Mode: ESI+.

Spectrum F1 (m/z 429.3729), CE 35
VERY STRONG, above 50% of base peak at m/z 165.091 [C10H13O2+].
MEDIUM, 4-15% at m/z 57.071, 69.071 [C5H9+], 71.086 [C5H11+], 81.071 [C6H9+], 83.086 [C6H11+], 95.086 [C7H11+], 166.094, 177.091 [C11H13O2+], 205.122 [C13H17O2+].
Result: The ion is C29H49O2+. Retention time: 219 s.
Possible structures for C29H48O2 [M+H]+ (probability): Cc1c(C)c2c(c(C)c1O)CCC(C)(C=CCC(C)CCCC(C)CCCC(C)C)O2 (0.26); none of these (0.74)

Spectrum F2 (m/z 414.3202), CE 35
VERY STRONG, above 50% of base peak at m/z 119.086 [C9H11+], 178.032.
STRONG, 15-50% at m/z 85.029 [C4H5O2+], 324.290 [C20H38NO2+ (C3H6O3 lost)].
MEDIUM, 4-15% at m/z 84.081 [C5H10N+], 86.097 [C5H12N+], 95.086 [C7H11+], 278.284 [C19H36N+ (C4H8O5 lost)], 336.290 [C21H38NO2+ (C2H6O3 lost)], 414.325 [precursor].
Result: Level 3: CAR 16:1;O | C23H43NO5 | [M+H]+. Retention time: 108 s.

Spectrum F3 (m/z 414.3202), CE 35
VERY STRONG, above 50% of base peak at m/z 84.081 [C5H10N+], 85.029 [C4H5O2+], 119.086 [C9H11+], 178.032.
STRONG, 15-50% at m/z 130.086 [C6H12NO2+], 414.324 [precursor].
MEDIUM, 4-15% at m/z 60.082 [C3H10N+], 85.085, 86.097 [C5H12N+], 256.263 [C16H34NO+ (C7H10O4 lost)].
Result: Lipid: CAR 16:1;O (C23H43NO5, [M+H]+). Only the carbons, unsaturation and extra oxygens of the chain are known. Retention time: 95 s.

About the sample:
Organism or sample type: Homo sapiens
Mass spectrometer: Thermo LTQ XL
This injection: material: lung tissue; chromatography: Reversed phase; ACQUITY UPLC BEH C18 (50 x 2.1mm,1.7um)
Study: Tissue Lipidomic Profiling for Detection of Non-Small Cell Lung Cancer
